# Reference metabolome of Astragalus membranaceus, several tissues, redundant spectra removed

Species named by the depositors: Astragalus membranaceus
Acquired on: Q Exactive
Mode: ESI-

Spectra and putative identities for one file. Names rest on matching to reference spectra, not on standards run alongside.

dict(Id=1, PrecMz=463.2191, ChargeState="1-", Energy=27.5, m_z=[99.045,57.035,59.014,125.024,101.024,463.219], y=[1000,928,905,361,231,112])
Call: Likely formula C21H36O11 ([M-H]-, ion C21H35O11-).
Peak formulas, by exact mass: 57.035 C3H5O- | 59.014 C2H3O2- | 99.045 C5H7O2- | 101.024 C4H5O3- | 125.024 C6H5O3- | 463.219 C21H35O11- precursor

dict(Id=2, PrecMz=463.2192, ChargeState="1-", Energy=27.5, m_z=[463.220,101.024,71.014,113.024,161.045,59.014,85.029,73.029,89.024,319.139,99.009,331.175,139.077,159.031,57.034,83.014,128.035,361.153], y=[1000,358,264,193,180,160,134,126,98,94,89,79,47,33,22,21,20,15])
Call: Level 3: C21H36O11 | [M-H]- | CC12CCC(C(OC3OC(COC4OCC(O)(CO)C4O)C(O)C(O)C3O)C1)C(C)(C)O2 or isomer. Class: Organooxygen compounds.
Peak formulas, by exact mass: 59.014 C2H3O2- | 71.014 C3H3O2- | 73.029 C3H5O2- | 85.029 C4H5O2- | 89.024 C3H5O3- | 101.024 C4H5O3- | 113.024 C5H5O3- | 161.045 C6H9O5- | 463.220 C21H35O11- precursor

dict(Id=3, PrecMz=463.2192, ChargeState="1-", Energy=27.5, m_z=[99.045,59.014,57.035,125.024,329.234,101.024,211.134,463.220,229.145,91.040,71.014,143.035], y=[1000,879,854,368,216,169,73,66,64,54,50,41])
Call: Likely formula C21H36O11 ([M-H]-, ion C21H35O11-).
Peak formulas, by exact mass: 57.035 C3H5O- | 59.014 C2H3O2- | 71.014 C3H3O2- | 91.040 C3H7O3- | 99.045 C5H7O2- | 101.024 C4H5O3- | 125.024 C6H5O3- | 143.035 C6H7O4- | 211.134 C12H19O3- | 229.145 C12H21O4- | 329.234 C18H33O5- | 463.220 C21H35O11- precursor

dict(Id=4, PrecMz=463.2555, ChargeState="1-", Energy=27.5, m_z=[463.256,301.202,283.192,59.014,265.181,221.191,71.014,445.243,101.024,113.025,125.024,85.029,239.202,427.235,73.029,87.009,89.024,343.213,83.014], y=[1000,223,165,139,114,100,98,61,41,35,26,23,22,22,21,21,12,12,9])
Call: Likely formula C22H40O10 ([M-H]-, ion C22H39O10-).
Peak formulas, by exact mass: 59.014 C2H3O2- | 71.014 C3H3O2- | 73.029 C3H5O2- | 83.014 C4H3O2- | 85.029 C4H5O2- | 87.009 C3H3O3- | 89.024 C3H5O3- | 101.024 C4H5O3- | 113.025 C5H5O3- | 125.024 C6H5O3- | 221.191 C15H25O- | 239.202 C15H27O2- | 265.181 C16H25O3- | 283.192 C16H27O4- | 301.202 C16H29O5- | 343.213 C18H31O6- | 427.235 C22H35O8- | 463.256 C22H39O10- precursor

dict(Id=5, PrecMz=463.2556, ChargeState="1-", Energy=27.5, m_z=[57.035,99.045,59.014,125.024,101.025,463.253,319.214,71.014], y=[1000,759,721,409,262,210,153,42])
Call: Likely formula C22H40O10 ([M-H]-, ion C22H39O10-).
Peak formulas, by exact mass: 57.035 C3H5O- | 59.014 C2H3O2- | 71.014 C3H3O2- | 99.045 C5H7O2- | 101.025 C4H5O3- | 125.024 C6H5O3- | 319.214 C16H31O6- | 463.253 C22H39O10- precursor

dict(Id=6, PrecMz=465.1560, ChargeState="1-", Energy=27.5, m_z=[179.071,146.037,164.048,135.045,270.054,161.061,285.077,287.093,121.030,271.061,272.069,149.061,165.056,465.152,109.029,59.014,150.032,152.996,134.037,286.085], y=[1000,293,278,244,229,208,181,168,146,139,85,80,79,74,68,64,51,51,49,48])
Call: The ion is C26H25O8-.
Peak formulas, by exact mass: 59.014 C2H3O2- | 109.029 C6H5O2- | 121.030 C7H5O2- | 135.045 C8H7O2- | 146.037 C9H6O2-• | 149.061 C9H9O2- | 161.061 C10H9O2- | 164.048 C9H8O3-• | 165.056 C9H9O3- | 179.071 C10H11O3- | 270.054 C15H10O5-• | 271.061 C15H11O5- | 285.077 C16H13O5- | 287.093 C16H15O5- | 465.152 C26H25O8- precursor

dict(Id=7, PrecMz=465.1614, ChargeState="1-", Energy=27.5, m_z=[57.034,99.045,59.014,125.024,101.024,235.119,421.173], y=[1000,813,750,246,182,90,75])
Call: The ion is C19H29O13-.
Peak formulas, by exact mass: 57.034 C3H5O- | 59.014 C2H3O2- | 99.045 C5H7O2- | 101.024 C4H5O3- | 125.024 C6H5O3- | 235.119 C10H19O6- | 421.173 C18H29O11-

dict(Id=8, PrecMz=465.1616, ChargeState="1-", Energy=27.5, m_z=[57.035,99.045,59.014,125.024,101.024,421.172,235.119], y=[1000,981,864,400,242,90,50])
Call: The ion is C19H29O13-.
Peak formulas, by exact mass: 57.035 C3H5O- | 59.014 C2H3O2- | 99.045 C5H7O2- | 101.024 C4H5O3- | 125.024 C6H5O3- | 235.119 C10H19O6- | 421.172 C18H29O11-

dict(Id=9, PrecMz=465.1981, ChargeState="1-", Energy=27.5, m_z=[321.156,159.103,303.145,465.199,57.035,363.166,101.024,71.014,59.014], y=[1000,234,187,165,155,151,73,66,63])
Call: The ion is C20H33O12-. Class: Saccharolipids.
Peak formulas, by exact mass: 57.035 C3H5O- | 59.014 C2H3O2- | 71.014 C3H3O2- | 101.024 C4H5O3- | 159.103 C8H15O3- | 303.145 C14H23O7- | 321.156 C14H25O8- | 363.166 C16H27O9- | 465.199 C20H33O12- precursor

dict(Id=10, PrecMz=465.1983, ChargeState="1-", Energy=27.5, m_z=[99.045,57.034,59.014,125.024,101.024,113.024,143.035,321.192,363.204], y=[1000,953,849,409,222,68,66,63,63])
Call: The ion is C20H33O12-. Class: Saccharolipids.
Peak formulas, by exact mass: 57.034 C3H5O- | 59.014 C2H3O2- | 99.045 C5H7O2- | 101.024 C4H5O3- | 113.024 C5H5O3- | 125.024 C6H5O3- | 143.035 C6H7O4- | 321.192 C15H29O7- | 363.204 C17H31O8-

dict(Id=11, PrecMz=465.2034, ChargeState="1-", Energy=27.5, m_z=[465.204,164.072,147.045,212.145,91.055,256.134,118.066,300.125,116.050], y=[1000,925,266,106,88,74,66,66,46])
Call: Likely formula C26H30N2O6 ([M-H]-, ion C26H29N2O6-). Class: Carboxylic acids and derivatives.
Peak formulas, by exact mass: 91.055 C7H7- | 116.050 C8H6N- | 118.066 C8H8N- | 147.045 C9H7O2- | 164.072 C9H10NO2- | 212.145 C15H18N- | 256.134 C16H18NO2- | 300.125 C17H18NO4- | 465.204 C26H29N2O6- precursor

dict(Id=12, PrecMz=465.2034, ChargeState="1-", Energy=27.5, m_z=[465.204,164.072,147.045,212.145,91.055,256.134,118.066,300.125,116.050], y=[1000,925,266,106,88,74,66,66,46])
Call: Likely formula C26H30N2O6 ([M-H]-, ion C26H29N2O6-). Class: Carboxylic acids and derivatives.
Peak formulas, by exact mass: 91.055 C7H7- | 116.050 C8H6N- | 118.066 C8H8N- | 147.045 C9H7O2- | 164.072 C9H10NO2- | 212.145 C15H18N- | 256.134 C16H18NO2- | 300.125 C17H18NO4- | 465.204 C26H29N2O6- precursor

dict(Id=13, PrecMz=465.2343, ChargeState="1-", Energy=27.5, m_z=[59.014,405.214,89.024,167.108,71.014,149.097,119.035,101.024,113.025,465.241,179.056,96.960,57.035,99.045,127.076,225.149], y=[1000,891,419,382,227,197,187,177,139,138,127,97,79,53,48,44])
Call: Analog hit: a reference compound | CC(O)C=CC1(O)C(C)C(OC2OC(CO)C(O)C(O)C2O)C(O)CC1(C)C | [M+HCOO]- | delta +14.0157 | +CH2. Ion C21H37O11-, neutral C20H36O9. Suggests one more CH2 (methylated form or homolog). The scaffold is a hypothesis.
Peak formulas, by exact mass: 59.014 C2H3O2- | 71.014 C3H3O2- | 89.024 C3H5O3- | 101.024 C4H5O3- | 113.025 C5H5O3- | 119.035 C4H7O4- | 179.056 C6H11O6- | 405.214 C19H33O9-

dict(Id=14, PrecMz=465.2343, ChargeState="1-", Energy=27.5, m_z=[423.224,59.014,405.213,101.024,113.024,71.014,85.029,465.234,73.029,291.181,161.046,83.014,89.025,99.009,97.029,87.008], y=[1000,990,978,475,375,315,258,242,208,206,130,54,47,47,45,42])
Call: The ion is C21H37O11-. Class: Fatty Acyls.
Peak formulas, by exact mass: 59.014 C2H3O2- | 71.014 C3H3O2- | 73.029 C3H5O2- | 83.014 C4H3O2- | 85.029 C4H5O2- | 87.008 C3H3O3- | 89.025 C3H5O3- | 97.029 C5H5O2- | 99.009 C4H3O3- | 101.024 C4H5O3- | 113.024 C5H5O3- | 161.046 C6H9O5- | 291.181 C14H27O6- | 405.213 C19H33O9- | 423.224 C19H35O10- | 465.234 C21H37O11- precursor

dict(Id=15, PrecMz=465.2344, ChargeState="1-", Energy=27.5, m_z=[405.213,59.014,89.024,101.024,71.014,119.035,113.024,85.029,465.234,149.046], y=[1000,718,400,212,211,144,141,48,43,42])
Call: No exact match. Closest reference: a known compound, CC(O)C=CC1(O)C(C)C(OC2OC(CO)C(O)C(O)C2O)C(O)CC1(C)C ([M+HCOO]- 451.2185), shifted by +14.0157 (+CH2). So [M+HCOO]- of C20H36O9. Reads as one more CH2 (methylated form or homolog). The scaffold is a hypothesis.
Peak formulas, by exact mass: 59.014 C2H3O2- | 71.014 C3H3O2- | 85.029 C4H5O2- | 89.024 C3H5O3- | 101.024 C4H5O3- | 113.024 C5H5O3- | 119.035 C4H7O4- | 405.213 C19H33O9- | 465.234 C21H37O11- precursor

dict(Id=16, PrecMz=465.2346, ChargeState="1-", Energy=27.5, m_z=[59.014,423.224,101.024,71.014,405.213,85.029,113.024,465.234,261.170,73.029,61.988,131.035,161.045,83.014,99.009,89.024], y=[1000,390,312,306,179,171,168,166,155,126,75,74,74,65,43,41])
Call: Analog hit: a known compound | CC(O)C=CC1C(C)C(OC2OC(CO)C(O)C(O)C2O)C(O)CC1(C)C | [M+CH3COO]- | delta +15.9949 | +O. Formula C19H34O9, [M+CH3COO]-. Likely change: an extra oxygen (hydroxylated or oxidized form). Treat the relationship as a lead only.
Peak formulas, by exact mass: 59.014 C2H3O2- | 71.014 C3H3O2- | 73.029 C3H5O2- | 83.014 C4H3O2- | 85.029 C4H5O2- | 89.024 C3H5O3- | 99.009 C4H3O3- | 101.024 C4H5O3- | 113.024 C5H5O3- | 161.045 C6H9O5- | 405.213 C19H33O9- | 465.234 C21H37O11- precursor

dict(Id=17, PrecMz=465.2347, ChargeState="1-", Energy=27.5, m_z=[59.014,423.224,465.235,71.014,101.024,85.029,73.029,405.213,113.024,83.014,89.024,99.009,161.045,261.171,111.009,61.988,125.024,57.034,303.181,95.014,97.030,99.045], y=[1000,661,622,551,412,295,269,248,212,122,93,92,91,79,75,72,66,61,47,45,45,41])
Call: The ion is C21H37O11-. Class: Fatty Acyls.
Peak formulas, by exact mass: 57.034 C3H5O- | 59.014 C2H3O2- | 71.014 C3H3O2- | 73.029 C3H5O2- | 83.014 C4H3O2- | 85.029 C4H5O2- | 89.024 C3H5O3- | 95.014 C5H3O2- | 97.030 C5H5O2- | 99.009 C4H3O3- | 99.045 C5H7O2- | 101.024 C4H5O3- | 111.009 C5H3O3- | 113.024 C5H5O3- | 125.024 C6H5O3- | 161.045 C6H9O5- | 261.171 C13H25O5- | 303.181 C15H27O6- | 405.213 C19H33O9- | 423.224 C19H35O10- | 465.235 C21H37O11- precursor

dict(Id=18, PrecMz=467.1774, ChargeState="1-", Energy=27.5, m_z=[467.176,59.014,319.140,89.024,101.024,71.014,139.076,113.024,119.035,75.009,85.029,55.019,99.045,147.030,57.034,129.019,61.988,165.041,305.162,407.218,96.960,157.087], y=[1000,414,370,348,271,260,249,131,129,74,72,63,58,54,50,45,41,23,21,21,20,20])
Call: The ion is C19H31O13-.
Peak formulas, by exact mass: 55.019 C3H3O- | 57.034 C3H5O- | 59.014 C2H3O2- | 71.014 C3H3O2- | 75.009 C2H3O3- | 85.029 C4H5O2- | 89.024 C3H5O3- | 99.045 C5H7O2- | 101.024 C4H5O3- | 113.024 C5H5O3- | 119.035 C4H7O4- | 129.019 C5H5O4- | 139.076 C8H11O2- | 147.030 C5H7O5- | 157.087 C8H13O3- | 165.041 C5H9O6- | 319.140 C14H23O8- | 467.176 C19H31O13- precursor

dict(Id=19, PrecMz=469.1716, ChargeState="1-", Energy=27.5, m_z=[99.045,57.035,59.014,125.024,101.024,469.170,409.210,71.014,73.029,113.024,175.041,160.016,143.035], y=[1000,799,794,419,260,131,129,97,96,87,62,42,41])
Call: Likely formula C22H30O11 ([M-H]-, ion C22H29O11-). Class: Saccharolipids.
Peak formulas, by exact mass: 57.035 C3H5O- | 59.014 C2H3O2- | 71.014 C3H3O2- | 73.029 C3H5O2- | 99.045 C5H7O2- | 101.024 C4H5O3- | 113.024 C5H5O3- | 125.024 C6H5O3- | 143.035 C6H7O4- | 175.041 C10H7O3- | 469.170 C22H29O11- precursor

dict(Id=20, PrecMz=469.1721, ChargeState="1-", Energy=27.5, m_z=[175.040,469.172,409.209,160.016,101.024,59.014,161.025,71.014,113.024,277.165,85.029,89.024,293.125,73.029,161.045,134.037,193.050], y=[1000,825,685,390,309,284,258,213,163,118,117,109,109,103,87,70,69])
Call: Likely formula C22H30O11 ([M-H]-, ion C22H29O11-).
Peak formulas, by exact mass: 59.014 C2H3O2- | 71.014 C3H3O2- | 73.029 C3H5O2- | 85.029 C4H5O2- | 89.024 C3H5O3- | 101.024 C4H5O3- | 113.024 C5H5O3- | 161.025 C9H5O3- | 161.045 C6H9O5- | 175.040 C10H7O3- | 193.050 C10H9O4- | 293.125 C12H21O8- | 469.172 C22H29O11- precursor

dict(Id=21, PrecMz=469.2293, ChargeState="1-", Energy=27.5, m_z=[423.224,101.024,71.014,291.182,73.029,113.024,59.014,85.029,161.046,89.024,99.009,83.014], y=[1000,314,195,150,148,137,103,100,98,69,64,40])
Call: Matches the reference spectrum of 2-octoxy-6-[[(2S,3R,4S,5R)-3,4,5-trihydroxyoxan-2-yl]oxymethyl]oxane-3,4,5-triol. Formula C19H36O10, ion [M+HCOO]-, structure CCCCCCCCOC1OC(COC2OCC(O)C(O)C2O)C(O)C(O)C1O. Stereochemistry is not determined. Compound class: Fatty Acyls.
Peak formulas, by exact mass: 59.014 C2H3O2- | 71.014 C3H3O2- | 73.029 C3H5O2- | 83.014 C4H3O2- | 85.029 C4H5O2- | 89.024 C3H5O3- | 101.024 C4H5O3- | 113.024 C5H5O3- | 291.182 C14H27O6- | 423.224 C19H35O10-

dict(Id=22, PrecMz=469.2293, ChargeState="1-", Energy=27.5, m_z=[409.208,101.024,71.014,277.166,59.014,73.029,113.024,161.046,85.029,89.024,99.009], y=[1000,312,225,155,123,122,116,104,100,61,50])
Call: The ion is C20H37O12-. Class: Fatty Acyls.
Peak formulas, by exact mass: 59.014 C2H3O2- | 71.014 C3H3O2- | 73.029 C3H5O2- | 85.029 C4H5O2- | 89.024 C3H5O3- | 99.009 C4H3O3- | 101.024 C4H5O3- | 113.024 C5H5O3- | 161.046 C6H9O5- | 277.166 C13H25O6- | 409.208 C18H33O10-

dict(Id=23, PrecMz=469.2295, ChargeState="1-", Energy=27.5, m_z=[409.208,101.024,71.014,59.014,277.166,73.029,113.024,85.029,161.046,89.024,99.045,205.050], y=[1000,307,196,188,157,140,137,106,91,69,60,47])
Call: The ion is C20H37O12-. Class: Fatty Acyls.
Peak formulas, by exact mass: 59.014 C2H3O2- | 71.014 C3H3O2- | 73.029 C3H5O2- | 85.029 C4H5O2- | 89.024 C3H5O3- | 99.045 C5H7O2- | 101.024 C4H5O3- | 113.024 C5H5O3- | 161.046 C6H9O5- | 277.166 C13H25O6- | 409.208 C18H33O10-

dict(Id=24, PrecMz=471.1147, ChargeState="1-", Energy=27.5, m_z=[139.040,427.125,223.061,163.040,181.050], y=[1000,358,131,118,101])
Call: Tentative composition C20H23O13-.
Peak formulas, by exact mass: 139.040 C7H7O3- | 163.040 C9H7O3- | 181.050 C9H9O4- | 223.061 C11H11O5- | 427.125 C19H23O11-

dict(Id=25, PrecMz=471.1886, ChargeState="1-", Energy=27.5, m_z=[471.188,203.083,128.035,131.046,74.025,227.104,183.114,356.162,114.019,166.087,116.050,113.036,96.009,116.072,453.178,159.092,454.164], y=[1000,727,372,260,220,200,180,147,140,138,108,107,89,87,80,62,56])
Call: Likely formula C23H28N4O7 ([M-H]-, ion C23H27N4O7-).
Peak formulas, by exact mass: 74.025 C2H4NO2- | 96.009 C4H2NO2- | 113.036 C4H5N2O2- | 114.019 C4H4NO3- | 116.050 C8H6N- | 116.072 C5H10NO2- | 128.035 C5H6NO3- | 131.046 C4H7N2O3- | 159.092 C10H11N2- | 166.087 C9H12NO2- | 183.114 C9H15N2O2- | 203.083 C11H11N2O2- | 227.104 C10H15N2O4- | 356.162 C19H22N3O4- | 453.178 C23H25N4O6- | 454.164 C23H24N3O7- | 471.188 C23H27N4O7- precursor
